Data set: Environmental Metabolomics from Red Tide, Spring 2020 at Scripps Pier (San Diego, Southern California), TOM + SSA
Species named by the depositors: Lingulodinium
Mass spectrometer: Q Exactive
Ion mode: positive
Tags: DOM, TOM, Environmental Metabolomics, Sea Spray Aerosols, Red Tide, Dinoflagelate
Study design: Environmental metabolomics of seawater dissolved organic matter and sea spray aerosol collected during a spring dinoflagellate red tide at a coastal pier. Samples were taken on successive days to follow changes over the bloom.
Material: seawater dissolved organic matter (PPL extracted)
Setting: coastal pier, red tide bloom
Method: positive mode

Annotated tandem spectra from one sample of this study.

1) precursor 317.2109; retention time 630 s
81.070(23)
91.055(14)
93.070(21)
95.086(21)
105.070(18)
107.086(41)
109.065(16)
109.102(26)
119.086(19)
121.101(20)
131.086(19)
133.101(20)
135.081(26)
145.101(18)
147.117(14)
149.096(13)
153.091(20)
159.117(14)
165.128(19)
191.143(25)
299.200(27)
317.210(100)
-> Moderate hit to 7-ethenyl-1,4a,7-trimethyl-6-oxo-2,3,4,8,8a,9,10,10a-octahydrophenanthrene-1-carboxylic acid, C=CC1(C)CC2CCC3C(C)(C(=O)O)CCCC3(C)C2=CC1=O; C20H28O3 as [M+H]+. The formula is firmer than the structure. The isomer C=CC1(C)CC2=C(CC1=O)C1(C)CCCC(C)(C(=O)O)C1CC2 fits about as well. (Prenol lipids).
Peak formulas, by exact mass: 317.210 = precursor; 159.117 = C12H15+; 149.096 = C10H13O+; 147.117 = C11H15+; 145.101 = C11H13+; 135.081 = C9H11O+; 133.101 = C10H13+; 131.086 = C10H11+; 121.101 = C9H13+; 119.086 = C9H11+; 109.102 = C8H13+; 109.065 = C7H9O+; 107.086 = C8H11+; 105.070 = C8H9+; 95.086 = C7H11+; 93.070 = C7H9+; 91.055 = C7H7+; 81.070 = C6H9+

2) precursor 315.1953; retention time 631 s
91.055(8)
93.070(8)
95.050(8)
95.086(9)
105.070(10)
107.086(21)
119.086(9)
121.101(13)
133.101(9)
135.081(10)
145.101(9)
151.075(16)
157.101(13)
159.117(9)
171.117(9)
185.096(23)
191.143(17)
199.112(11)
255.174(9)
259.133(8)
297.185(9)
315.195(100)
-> Composition C20H27O3+; not identified further.
Ranked candidates for C20H26O3 [M+H]+: 4-Oxoretinoic acid, CC(C=CC1=C(C)C(=O)CCC1(C)C)=CC=CC(C)=CC(=O)O 25%; not listed 75%
Peak formulas, by exact mass: 315.195 = precursor; 297.185 = C20H25O2+ (loss of H2O); 259.133 = C16H19O3+ (loss of C4H8); 255.174 = C18H23O+ (loss of C2H4O2); 199.112 = C14H15O+; 191.143 = C13H19O+; 185.096 = C13H13O+; 171.117 = C13H15+; 159.117 = C12H15+; 157.101 = C12H13+; 151.075 = C9H11O2+; 145.101 = C11H13+; 135.081 = C9H11O+; 133.101 = C10H13+; 121.101 = C9H13+; 119.086 = C9H11+; 107.086 = C8H11+; 105.070 = C8H9+; 95.086 = C7H11+; 95.050 = C6H7O+; 93.070 = C7H9+; 91.055 = C7H7+

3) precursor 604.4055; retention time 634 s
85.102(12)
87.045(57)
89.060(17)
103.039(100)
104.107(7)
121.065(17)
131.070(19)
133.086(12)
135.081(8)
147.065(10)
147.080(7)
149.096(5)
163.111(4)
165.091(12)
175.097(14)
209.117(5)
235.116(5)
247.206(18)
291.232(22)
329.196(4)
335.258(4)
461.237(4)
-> Composition C31H58NO10+; not identified further. Class: Phenol ethers.
Peak formulas, by exact mass: 461.237 = C22H37O10+; 291.232 = C19H31O2+; 247.206 = C17H27O+; 209.117 = C12H17O3+; 175.097 = C8H15O4+; 165.091 = C10H13O2+; 149.096 = C10H13O+; 147.080 = C10H11O+; 147.065 = C6H11O4+; 135.081 = C9H11O+; 133.086 = C6H13O3+; 131.070 = C6H11O3+; 121.065 = C8H9O+; 103.039 = C4H7O3+; 89.060 = C4H9O2+; 87.045 = C4H7O2+; 85.102 = C6H13+

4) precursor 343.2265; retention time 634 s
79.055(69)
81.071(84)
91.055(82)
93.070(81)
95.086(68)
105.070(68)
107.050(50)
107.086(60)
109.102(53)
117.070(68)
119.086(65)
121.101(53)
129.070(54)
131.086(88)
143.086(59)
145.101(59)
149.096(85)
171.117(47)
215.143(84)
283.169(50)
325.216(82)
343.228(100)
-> Composition C22H31O3+; not identified further.
Peak formulas, by exact mass: 343.228 = precursor; 325.216 = C22H29O2+ (loss of H2O); 283.169 = C19H23O2+ (loss of C3H8O); 215.143 = C15H19O+; 171.117 = C13H15+; 149.096 = C10H13O+; 145.101 = C11H13+; 143.086 = C11H11+; 131.086 = C10H11+; 129.070 = C10H9+; 121.101 = C9H13+; 119.086 = C9H11+; 117.070 = C9H9+; 109.102 = C8H13+; 107.086 = C8H11+; 107.050 = C7H7O+; 105.070 = C8H9+; 95.086 = C7H11+; 93.070 = C7H9+; 91.055 = C7H7+; 81.071 = C6H9+; 79.055 = C6H7+

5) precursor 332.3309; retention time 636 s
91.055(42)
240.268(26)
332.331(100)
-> [M]+ of C23H42N: Benzyl-dimethyl-tetradecylammonium, CCCCCCCCCCCCCC[N+](C)(C)Cc1ccccc1, or an isomer much like it. Class: Benzene and substituted derivatives.
Ranked candidates for C23H42N [M]+: Benzyl-dimethyl-tetradecylammonium, CCCCCCCCCCCCCC[N+](C)(C)Cc1ccccc1 49%; not listed 51%
Peak formulas, by exact mass: 332.331 = precursor; 240.268 = C16H34N+ (loss of C7H8); 91.055 = C7H7+

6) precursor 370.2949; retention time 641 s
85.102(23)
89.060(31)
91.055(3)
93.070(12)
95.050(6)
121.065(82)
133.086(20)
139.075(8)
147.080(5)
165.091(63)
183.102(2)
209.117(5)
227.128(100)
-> Ion C21H40NO4+, likely [M+NH4]+ of C21H36O4; structure open. Class: Phenol ethers.
Ranked candidates for C21H36O4 [M+NH4]+: CCCCCCC(C)(C)c1ccc(OCCOCCOCCO)cc1 29%; not listed 71%
Peak formulas, by exact mass: 227.128 = C12H19O4+; 165.091 = C10H13O2+; 147.080 = C10H11O+; 139.075 = C8H11O2+; 121.065 = C8H9O+; 95.050 = C6H7O+; 93.070 = C7H9+; 85.102 = C6H13+

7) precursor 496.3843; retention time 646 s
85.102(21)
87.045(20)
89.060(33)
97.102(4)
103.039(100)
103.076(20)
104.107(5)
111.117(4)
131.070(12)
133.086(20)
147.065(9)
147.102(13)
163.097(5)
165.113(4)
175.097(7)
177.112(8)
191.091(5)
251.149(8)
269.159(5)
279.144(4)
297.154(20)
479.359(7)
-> Ion C25H54NO8+, likely [M+NH4]+ of C25H50O8; structure open. Class: Carboxylic acids and derivatives.
Ranked candidates for C25H50O8 [M+NH4]+: CCCCCCCCCCCCCOCCOCCOCCOCCOCCOCC(=O)O 28%; not listed 72%
Peak formulas, by exact mass: 479.359 = C25H51O8+ (loss of NH3); 297.154 = C12H25O8+; 269.159 = C11H25O7+; 251.149 = C11H23O6+; 191.091 = C8H15O5+; 177.112 = C8H17O4+; 175.097 = C8H15O4+; 163.097 = C7H15O4+; 147.102 = C7H15O3+; 147.065 = C6H11O4+; 133.086 = C6H13O3+; 131.070 = C6H11O3+; 103.076 = C5H11O2+; 103.039 = C4H7O3+; 89.060 = C4H9O2+; 87.045 = C4H7O2+; 85.102 = C6H13+

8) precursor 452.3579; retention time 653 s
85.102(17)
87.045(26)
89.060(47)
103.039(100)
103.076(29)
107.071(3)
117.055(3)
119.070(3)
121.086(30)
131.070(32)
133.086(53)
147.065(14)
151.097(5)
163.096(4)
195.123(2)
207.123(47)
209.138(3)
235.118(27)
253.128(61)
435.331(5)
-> Ion C23H50NO7+, likely [M+NH4]+ of C23H46O7; structure open. Class: Carboxylic acids and derivatives.
Peak formulas, by exact mass: 435.331 = C23H47O7+ (loss of NH3); 253.128 = C10H21O7+; 235.118 = C10H19O6+; 207.123 = C9H19O5+; 163.096 = C7H15O4+; 151.097 = C6H15O4+; 147.065 = C6H11O4+; 133.086 = C6H13O3+; 131.070 = C6H11O3+; 121.086 = C5H13O3+; 103.076 = C5H11O2+; 103.039 = C4H7O3+; 89.060 = C4H9O2+; 87.045 = C4H7O2+; 85.102 = C6H13+

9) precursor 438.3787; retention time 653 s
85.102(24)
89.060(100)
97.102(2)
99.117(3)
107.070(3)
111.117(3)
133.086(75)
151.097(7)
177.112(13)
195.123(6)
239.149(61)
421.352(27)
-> Ion C23H52NO6+, likely [M+NH4]+ of C23H48O6; structure open. Class: Organooxygen compounds.
Ranked candidates for C23H48O6 [M+NH4]+: 2-[2-[2-[2-(2-tridecoxyethoxy)ethoxy]ethoxy]ethoxy]ethanol, CCCCCCCCCCCCCOCCOCCOCCOCCOCCO 30%; not listed 70%
Peak formulas, by exact mass: 421.352 = C23H49O6+ (loss of NH3); 239.149 = C10H23O6+; 195.123 = C8H19O5+; 151.097 = C6H15O4+; 85.102 = C6H13+

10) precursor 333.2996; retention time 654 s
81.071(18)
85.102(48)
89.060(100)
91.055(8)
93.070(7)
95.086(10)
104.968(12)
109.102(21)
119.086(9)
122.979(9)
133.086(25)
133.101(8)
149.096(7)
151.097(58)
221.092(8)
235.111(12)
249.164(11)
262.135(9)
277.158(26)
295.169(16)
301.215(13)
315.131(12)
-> Ion C19H41O4+, likely [M+H]+ of C19H40O4; structure open. Class: Organooxygen compounds.
Ranked candidates for C19H40O4 [M+H]+: 2-[2-(2-tridecoxyethoxy)ethoxy]ethanol, CCCCCCCCCCCCCOCCOCCOCCO 51%; not listed 49%
Peak formulas, by exact mass: 151.097 = C6H15O4+; 133.101 = C10H13+; 119.086 = C9H11+; 109.102 = C8H13+; 95.086 = C7H11+; 93.070 = C7H9+; 91.055 = C7H7+; 85.102 = C6H13+; 81.071 = C6H9+

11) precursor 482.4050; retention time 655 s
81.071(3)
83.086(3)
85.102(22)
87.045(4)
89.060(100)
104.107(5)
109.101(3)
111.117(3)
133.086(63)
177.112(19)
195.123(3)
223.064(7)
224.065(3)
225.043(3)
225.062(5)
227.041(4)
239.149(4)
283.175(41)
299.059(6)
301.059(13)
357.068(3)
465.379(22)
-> Ion C25H56NO7+, likely [M+NH4]+ of C25H52O7; structure open. Class: Organooxygen compounds.
Ranked candidates for C25H52O7 [M+NH4]+: CCCCCCCCCCCCCOCCOCCOCCOCCOCCOCCO 30%; CC(C)CCCCCCCCCCOCCOCCOCCOCCOCCOCCO 9%; not listed 61%
Peak formulas, by exact mass: 465.379 = C25H53O7+ (loss of NH3); 283.175 = C12H27O7+; 239.149 = C10H23O6+; 85.102 = C6H13+

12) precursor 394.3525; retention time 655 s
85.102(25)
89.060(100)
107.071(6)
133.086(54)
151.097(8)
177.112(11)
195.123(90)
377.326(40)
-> Ion C21H48NO5+, likely [M+NH4]+ of C21H44O5; structure open. Class: Organooxygen compounds.
Ranked candidates for C21H44O5 [M+NH4]+: 2-[2-[2-(2-tridecoxyethoxy)ethoxy]ethoxy]ethanol, CCCCCCCCCCCCCOCCOCCOCCOCCO 13%; 2-[2-[2-(2-tridecan-7-yloxyethoxy)ethoxy]ethoxy]ethanol, CCCCCCC(CCCCCC)OCCOCCOCCOCCO 6%; CCCCCCCCCCCC(C)OCCOCCOCCOCCO (in silico) 4%; not listed 77%
Peak formulas, by exact mass: 377.326 = C21H45O5+ (loss of NH3); 195.123 = C8H19O5+; 151.097 = C6H15O4+; 107.071 = C4H11O3+; 85.102 = C6H13+

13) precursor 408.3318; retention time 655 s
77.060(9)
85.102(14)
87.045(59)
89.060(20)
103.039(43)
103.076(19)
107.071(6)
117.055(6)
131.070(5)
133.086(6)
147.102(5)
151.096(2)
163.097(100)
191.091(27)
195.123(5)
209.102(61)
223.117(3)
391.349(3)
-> Ion C21H46NO6+, likely [M+NH4]+ of C21H42O6; structure open.
Ranked candidates for C21H42O6 [M+NH4]+: 2-[2-[2-(2-tridecoxyethoxy)ethoxy]ethoxy]acetic acid, CCCCCCCCCCCCCOCCOCCOCCOCC(=O)O 30%; not listed 70%
Peak formulas, by exact mass: 209.102 = C8H17O6+; 195.123 = C8H19O5+; 191.091 = C8H15O5+; 163.097 = C7H15O4+; 147.102 = C7H15O3+; 131.070 = C6H11O3+; 117.055 = C5H9O3+; 107.071 = C4H11O3+; 103.076 = C5H11O2+; 103.039 = C4H7O3+; 87.045 = C4H7O2+; 85.102 = C6H13+; 77.060 = C3H9O2+

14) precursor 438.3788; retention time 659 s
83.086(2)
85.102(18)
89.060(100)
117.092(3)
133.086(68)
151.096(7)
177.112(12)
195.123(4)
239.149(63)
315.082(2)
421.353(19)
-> Ion C23H52NO6+, likely [M+NH4]+ of C23H48O6; structure open. Class: Organooxygen compounds.
Ranked candidates for C23H48O6 [M+NH4]+: 2-[2-[2-[2-(2-tridecoxyethoxy)ethoxy]ethoxy]ethoxy]ethanol, CCCCCCCCCCCCCOCCOCCOCCOCCOCCO 30%; not listed 70%
Peak formulas, by exact mass: 421.353 = C23H49O6+ (loss of NH3); 239.149 = C10H23O6+; 151.096 = C6H15O4+; 85.102 = C6H13+

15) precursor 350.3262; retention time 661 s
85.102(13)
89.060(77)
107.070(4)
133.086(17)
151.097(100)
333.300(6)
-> Ion C19H44NO4+, likely [M+NH4]+ of C19H40O4; structure open. Class: Organooxygen compounds.
Ranked candidates for C19H40O4 [M+NH4]+: 2-[2-(2-tridecoxyethoxy)ethoxy]ethanol, CCCCCCCCCCCCCOCCOCCOCCO 50%; 2-[2-(2-tridecan-2-yloxyethoxy)ethoxy]ethanol, CCCCCCCCCCCC(C)OCCOCCOCCO 9%; not listed 41%
Peak formulas, by exact mass: 333.300 = C19H41O4+ (loss of NH3); 151.097 = C6H15O4+; 107.070 = C4H11O3+; 85.102 = C6H13+

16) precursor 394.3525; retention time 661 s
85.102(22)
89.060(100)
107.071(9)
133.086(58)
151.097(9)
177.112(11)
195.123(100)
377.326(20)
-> Ion C21H48NO5+, likely [M+NH4]+ of C21H44O5; structure open. Class: Organooxygen compounds.
Ranked candidates for C21H44O5 [M+NH4]+: 2-[2-[2-(2-tridecoxyethoxy)ethoxy]ethoxy]ethanol, CCCCCCCCCCCCCOCCOCCOCCOCCO 13%; 2-[2-[2-(2-tridecan-7-yloxyethoxy)ethoxy]ethoxy]ethanol, CCCCCCC(CCCCCC)OCCOCCOCCOCCO 6%; CCCCCCCCCCCC(C)OCCOCCOCCOCCO (in silico) 4%; not listed 77%
Peak formulas, by exact mass: 377.326 = C21H45O5+ (loss of NH3); 195.123 = C8H19O5+; 151.097 = C6H15O4+; 107.071 = C4H11O3+; 85.102 = C6H13+

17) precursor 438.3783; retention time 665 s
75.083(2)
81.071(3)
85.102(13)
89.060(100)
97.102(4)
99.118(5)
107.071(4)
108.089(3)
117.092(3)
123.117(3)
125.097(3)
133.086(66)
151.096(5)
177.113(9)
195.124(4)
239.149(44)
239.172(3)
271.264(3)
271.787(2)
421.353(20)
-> Ion C23H52NO6+, likely [M+NH4]+ of C23H48O6; structure open. Class: Organooxygen compounds.
Ranked candidates for C23H48O6 [M+NH4]+: 2-[2-[2-[2-(2-tridecoxyethoxy)ethoxy]ethoxy]ethoxy]ethanol, CCCCCCCCCCCCCOCCOCCOCCOCCOCCO 30%; not listed 70%
Peak formulas, by exact mass: 421.353 = C23H49O6+ (loss of NH3); 239.149 = C10H23O6+; 151.096 = C6H15O4+; 107.071 = C4H11O3+; 99.118 = C7H15+; 85.102 = C6H13+

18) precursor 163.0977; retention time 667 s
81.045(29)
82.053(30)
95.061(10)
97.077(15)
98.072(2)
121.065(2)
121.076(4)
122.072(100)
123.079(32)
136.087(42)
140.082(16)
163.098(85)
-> Composition C8H11N4+; not identified further.
Peak formulas, by exact mass: 163.098 = precursor; 136.087 = C7H10N3+ (loss of HCN); 123.079 = C6H9N3+•; 122.072 = C6H8N3+ (loss of C2H3N); 97.077 = C5H9N2+ (loss of C3H2N2); 95.061 = C5H7N2+ (loss of C3H4N2); 81.045 = C4H5N2+ (loss of C4H6N2)

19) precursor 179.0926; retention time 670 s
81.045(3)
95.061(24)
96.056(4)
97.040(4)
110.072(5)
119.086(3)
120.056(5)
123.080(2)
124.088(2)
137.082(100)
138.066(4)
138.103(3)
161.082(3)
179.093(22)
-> Composition C8H11N4O+; not identified further.
Peak formulas, by exact mass: 179.093 = precursor; 137.082 = C6H9N4+ (loss of C2H2O); 120.056 = C6H6N3+ (loss of C2H5NO); 110.072 = C5H8N3+ (loss of C3H3NO); 96.056 = C4H6N3+ (loss of C4H5NO); 95.061 = C5H7N2+ (loss of C3H4N2O)

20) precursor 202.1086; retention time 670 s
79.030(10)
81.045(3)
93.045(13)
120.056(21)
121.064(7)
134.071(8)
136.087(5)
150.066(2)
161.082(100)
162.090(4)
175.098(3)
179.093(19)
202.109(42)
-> Composition C10H12N5+; not identified further.
Peak formulas, by exact mass: 202.109 = precursor; 161.082 = C8H9N4+ (loss of C2H3N); 136.087 = C7H10N3+ (loss of C3H2N2); 134.071 = C7H8N3+ (loss of C3H4N2); 120.056 = C6H6N3+ (loss of C4H6N2); 93.045 = C5H5N2+; 79.030 = C4H3N2+

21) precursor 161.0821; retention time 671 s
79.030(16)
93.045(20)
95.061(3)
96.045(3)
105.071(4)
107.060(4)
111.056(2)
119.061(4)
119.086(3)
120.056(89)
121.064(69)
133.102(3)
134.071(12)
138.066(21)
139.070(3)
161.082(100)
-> Composition C8H9N4+; not identified further.
Peak formulas, by exact mass: 161.082 = precursor; 134.071 = C7H8N3+ (loss of HCN); 121.064 = C6H7N3+•; 120.056 = C6H6N3+ (loss of C2H3N); 119.061 = C7H7N2+ (loss of CH2N2); 107.060 = C6H7N2+ (loss of C2H2N2); 93.045 = C5H5N2+ (loss of C3H4N2); 79.030 = C4H3N2+ (loss of C4H6N2)

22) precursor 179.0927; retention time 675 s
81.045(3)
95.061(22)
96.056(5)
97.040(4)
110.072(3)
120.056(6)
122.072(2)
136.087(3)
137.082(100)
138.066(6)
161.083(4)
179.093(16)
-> Composition C8H11N4O+; not identified further.
Peak formulas, by exact mass: 179.093 = precursor; 138.066 = C6H8N3O+ (loss of C2H3N); 137.082 = C6H9N4+ (loss of C2H2O); 120.056 = C6H6N3+ (loss of C2H5NO); 96.056 = C4H6N3+ (loss of C4H5NO); 95.061 = C5H7N2+ (loss of C3H4N2O)

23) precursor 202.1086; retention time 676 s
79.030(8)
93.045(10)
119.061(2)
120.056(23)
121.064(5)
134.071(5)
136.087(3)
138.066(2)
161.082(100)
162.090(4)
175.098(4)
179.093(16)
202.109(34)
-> Composition C10H12N5+; not identified further.
Peak formulas, by exact mass: 202.109 = precursor; 161.082 = C8H9N4+ (loss of C2H3N); 134.071 = C7H8N3+ (loss of C3H4N2); 120.056 = C6H6N3+ (loss of C4H6N2); 93.045 = C5H5N2+; 79.030 = C4H3N2+

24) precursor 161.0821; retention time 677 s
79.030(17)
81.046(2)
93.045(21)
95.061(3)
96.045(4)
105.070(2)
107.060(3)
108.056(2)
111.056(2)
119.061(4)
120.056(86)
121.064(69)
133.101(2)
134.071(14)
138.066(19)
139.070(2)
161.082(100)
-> Composition C8H9N4+; not identified further.
Peak formulas, by exact mass: 161.082 = precursor; 134.071 = C7H8N3+ (loss of HCN); 121.064 = C6H7N3+•; 120.056 = C6H6N3+ (loss of C2H3N); 119.061 = C7H7N2+ (loss of CH2N2); 93.045 = C5H5N2+ (loss of C3H4N2); 79.030 = C4H3N2+ (loss of C4H6N2)

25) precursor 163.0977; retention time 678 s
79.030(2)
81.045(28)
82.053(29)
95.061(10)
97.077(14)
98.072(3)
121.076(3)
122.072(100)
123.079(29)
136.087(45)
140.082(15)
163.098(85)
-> Composition C8H11N4+; not identified further.
Peak formulas, by exact mass: 163.098 = precursor; 136.087 = C7H10N3+ (loss of HCN); 123.079 = C6H9N3+•; 122.072 = C6H8N3+ (loss of C2H3N); 97.077 = C5H9N2+ (loss of C3H2N2); 95.061 = C5H7N2+ (loss of C3H4N2); 81.045 = C4H5N2+ (loss of C4H6N2)
